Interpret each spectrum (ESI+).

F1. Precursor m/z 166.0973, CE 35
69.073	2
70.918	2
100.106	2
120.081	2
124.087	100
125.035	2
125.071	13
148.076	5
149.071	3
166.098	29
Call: Main product ions: 125.071 C6H9N2O+, 124.087 C6H10N3+. C8H12N3O+; most likely C8H11N3O as [M+H]+. No structure assigned. Class: Organonitrogen compounds. (p = 0.97). Retention 1529 s.
Chance of each structure for C8H11N3O [M+H]+: N-(2,5-dimethylpyrimidin-4-yl)acetamide, CC(=O)Nc1nc(C)ncc1C (in silico) 0.08; N-(2,6-dimethylpyrimidin-4-yl)acetamide, CC(=O)Nc1cc(C)nc(C)n1 (in silico) 0.06; N-(4,6-dimethylpyrimidin-2-yl)acetamide, CC(=O)Nc1nc(C)cc(C)n1 0.06; not listed 0.80

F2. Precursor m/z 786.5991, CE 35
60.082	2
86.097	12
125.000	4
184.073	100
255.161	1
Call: Lipid: PC 36:2 (C44H84NO8P, [M+H]+). Retention 1549 s.

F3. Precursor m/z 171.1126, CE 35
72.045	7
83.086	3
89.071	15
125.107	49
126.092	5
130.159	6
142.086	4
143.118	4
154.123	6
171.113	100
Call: Composition C8H15N2O2+; not identified further. (p = 0.99). Retention 1554 s.

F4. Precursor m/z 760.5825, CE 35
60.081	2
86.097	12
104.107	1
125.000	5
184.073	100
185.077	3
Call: Peaks explained: 184.073 C5H15NO4P+, 125.000 C2H6O4P+, 86.097 C5H12N+. Fragments are those of a phosphatidylcholine. Mass fits PC 34:1, C42H82NO8P, as [M+H]+. Retention 1535 s.

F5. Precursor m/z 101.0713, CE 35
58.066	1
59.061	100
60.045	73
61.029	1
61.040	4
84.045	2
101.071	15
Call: Composition C4H9N2O+; not identified further. (p = 1.00). Retention 1564 s.

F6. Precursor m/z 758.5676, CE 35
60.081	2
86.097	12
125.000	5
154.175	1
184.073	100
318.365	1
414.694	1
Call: Level 3: PC 34:2 | C42H80NO8P | [M+H]+. Retention 1548 s.

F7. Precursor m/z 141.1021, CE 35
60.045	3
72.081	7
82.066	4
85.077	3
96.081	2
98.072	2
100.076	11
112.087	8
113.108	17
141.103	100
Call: Composition C7H13N2O+; not identified further. (p = 0.99). Retention 1533 s.

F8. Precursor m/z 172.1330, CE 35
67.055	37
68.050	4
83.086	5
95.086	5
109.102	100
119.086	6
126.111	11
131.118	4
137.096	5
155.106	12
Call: Composition C9H18NO2+; not identified further. (p = 1.00). Retention 1545 s.

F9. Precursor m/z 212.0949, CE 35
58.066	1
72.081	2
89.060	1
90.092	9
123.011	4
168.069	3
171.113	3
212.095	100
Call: Composition C7H18NO4S+; not identified further. Class: Organic sulfonic acids and derivatives. (p = 1.00). Retention 1566 s.
Chance of each structure for C7H17NO4S [M+H]+: C[N+](C)(CCO)CCCS(=O)(=O)[O-] 0.30; not listed 0.70

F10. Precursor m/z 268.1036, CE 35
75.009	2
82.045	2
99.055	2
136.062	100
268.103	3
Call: Composition C10H14N5O4+; not identified further. (p = 0.92). Retention 1527 s.
Chance of each structure for C10H13N5O4 [M+H]+: Adenosine, Nc1ncnc2c1ncn2C1OC(CO)C(O)C1O 0.27; 2-(6-aminopurin-9-yl)-5-methoxyoxolane-3,4-diol, COC1OC(n2cnc3c(N)ncnc32)C(O)C1O 0.04; 2-(hydroxymethyl)-5-(2-imino-1H-purin-9-yl)oxolane-3,4-diol, N=c1nc2c(c[nH]1)ncn2C1OC(CO)C(O)C1O 0.04; not listed 0.65

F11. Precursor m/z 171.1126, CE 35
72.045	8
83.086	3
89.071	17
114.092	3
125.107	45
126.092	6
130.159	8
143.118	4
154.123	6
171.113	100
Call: Composition C8H15N2O2+; not identified further. (p = 0.99). Retention 1533 s.

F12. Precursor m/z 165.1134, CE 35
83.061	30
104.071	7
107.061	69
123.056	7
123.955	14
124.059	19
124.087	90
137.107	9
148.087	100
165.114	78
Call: Composition C8H13N4+; not identified further. (p = 1.00). Retention 1566 s.

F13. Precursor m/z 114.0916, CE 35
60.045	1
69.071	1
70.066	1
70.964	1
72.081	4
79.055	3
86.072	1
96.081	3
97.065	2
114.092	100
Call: Composition C6H12NO+; not identified further. (p = 1.00). Retention 1547 s.

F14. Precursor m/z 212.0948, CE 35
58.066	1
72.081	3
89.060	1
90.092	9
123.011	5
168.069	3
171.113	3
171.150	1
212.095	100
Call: Fragment formulas: 123.011 C3H7O3S+, 90.092 C4H12NO+. Composition C7H18NO4S+; not identified further. (p = 1.00). Retention 1523 s.
Chance of each structure for C7H17NO4S [M+H]+: C[N+](C)(CCO)CCCS(=O)(=O)[O-] 0.30; not listed 0.70

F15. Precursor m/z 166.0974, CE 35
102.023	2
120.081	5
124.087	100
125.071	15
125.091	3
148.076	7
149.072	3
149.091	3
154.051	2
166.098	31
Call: Peaks explained: 125.071 C6H9N2O+, 124.087 C6H10N3+. C8H12N3O+; most likely C8H11N3O as [M+H]+. No structure assigned. (p = 0.85). Retention 1572 s.

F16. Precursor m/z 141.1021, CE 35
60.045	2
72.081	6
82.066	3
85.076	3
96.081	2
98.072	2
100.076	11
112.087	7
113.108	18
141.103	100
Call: Fragments: 113.108 C6H13N2+, 100.076 C5H10NO+, 72.081 C4H10N+. Composition C7H13N2O+; not identified further. (p = 0.99). Retention 1554 s.

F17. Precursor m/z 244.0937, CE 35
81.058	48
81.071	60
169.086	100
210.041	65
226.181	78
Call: Not annotated. Retention 1566 s.

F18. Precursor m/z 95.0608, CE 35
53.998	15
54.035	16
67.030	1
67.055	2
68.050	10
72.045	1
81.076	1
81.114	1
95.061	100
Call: Composition C5H7N2+; not identified further. (p = 1.00). Retention 1576 s.

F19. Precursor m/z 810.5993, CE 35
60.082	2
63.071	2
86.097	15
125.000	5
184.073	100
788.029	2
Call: Fragments: 184.073 C5H15NO4P+, 125.000 C2H6O4P+, 86.097 C5H12N+. Level 3: PC 38:4 | C46H84NO8P | [M+H]+. Retention 1539 s.

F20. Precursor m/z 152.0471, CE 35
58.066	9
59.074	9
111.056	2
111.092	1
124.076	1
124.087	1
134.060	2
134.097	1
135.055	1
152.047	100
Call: Composition C6H11KNO+; not identified further. Another ion of the same compound would help confirm this. (p = 0.98). Retention 1558 s.

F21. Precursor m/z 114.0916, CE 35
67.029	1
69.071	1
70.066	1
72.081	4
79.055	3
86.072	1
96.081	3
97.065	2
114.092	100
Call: Main product ions: 97.065 C6H9O+, 96.081 C6H10N+, 79.055 C6H7+, 72.081 C4H10N+. Composition C6H12NO+; not identified further. (p = 0.99). Retention 1568 s.

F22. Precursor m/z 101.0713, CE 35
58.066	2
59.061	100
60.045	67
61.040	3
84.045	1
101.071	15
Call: Main product ions: 60.045 C2H6NO+, 59.061 C2H7N2+. Composition C4H9N2O+; not identified further. (p = 1.00). Retention 1543 s.

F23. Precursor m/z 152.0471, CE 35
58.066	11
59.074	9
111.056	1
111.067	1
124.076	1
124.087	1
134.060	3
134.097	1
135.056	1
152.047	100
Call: Composition C6H11KNO+; not identified further. Another ion of the same compound would help confirm this. (p = 0.98). Retention 1537 s.

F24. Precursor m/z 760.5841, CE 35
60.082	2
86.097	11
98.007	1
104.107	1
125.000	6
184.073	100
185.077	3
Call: Fragments: 184.073 C5H15NO4P+, 125.000 C2H6O4P+, 86.097 C5H12N+. PC 34:1, C42H82NO8P, [M+H]+; phosphatidylcholine by its class-specific fragments. Retention 1570 s.

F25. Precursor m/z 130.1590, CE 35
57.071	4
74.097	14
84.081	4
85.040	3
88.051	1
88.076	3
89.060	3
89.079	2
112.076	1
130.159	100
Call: Main product ions: 74.097 C4H12N+, 57.071 C4H9+. Composition C8H20N+; not identified further. (p = 0.92). Retention 1574 s.

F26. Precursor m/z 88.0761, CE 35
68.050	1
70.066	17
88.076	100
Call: C4H10NO+; most likely C4H9NO as [M+H]+. No structure assigned. (p = 0.97). Retention 1531 s.
Chance of each structure: 2-(1-Aziridinyl)ethanol, OCCN1CC1 as [M+H]+ 0.09; Morpholine, C1COCCN1 as [M+H]+ 0.06; Diethanolamine, OCCNCCO as [M+H-H2O]+ 0.05; pyrrolidin-3-ol, OC1CCNC1 as [M+H]+ 0.04; not listed 0.76

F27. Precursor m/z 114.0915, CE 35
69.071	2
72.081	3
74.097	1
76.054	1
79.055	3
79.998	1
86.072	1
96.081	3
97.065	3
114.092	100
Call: Fragments: 97.065 C6H9O+, 96.081 C6H10N+, 79.055 C6H7+, 72.081 C4H10N+. Composition C6H12NO+; not identified further. (p = 1.00). Retention 1525 s.

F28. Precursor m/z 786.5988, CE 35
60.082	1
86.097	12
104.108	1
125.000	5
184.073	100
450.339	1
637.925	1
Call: Level 3: PC 36:2 | C44H84NO8P | [M+H]+. Retention 1527 s.

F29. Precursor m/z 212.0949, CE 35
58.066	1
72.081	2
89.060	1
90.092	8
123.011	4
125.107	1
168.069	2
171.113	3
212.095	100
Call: Fragments: 123.011 C3H7O3S+, 90.092 C4H12NO+, 72.081 C4H10N+. Composition C7H18NO4S+; not identified further. (p = 1.00). Retention 1544 s.
Chance of each structure for C7H17NO4S [M+H]+: C[N+](C)(CCO)CCCS(=O)(=O)[O-] 0.30; not listed 0.70

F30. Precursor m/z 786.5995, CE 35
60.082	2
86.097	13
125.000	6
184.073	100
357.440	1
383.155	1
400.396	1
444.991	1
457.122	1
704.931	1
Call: Main product ions: 184.073 C5H15NO4P+, 86.097 C5H12N+. [M+H]+ of PC 36:2, C44H84NO8P (rule-based lipid annotation). Sum composition; the individual chains are not resolved. Retention 1570 s.

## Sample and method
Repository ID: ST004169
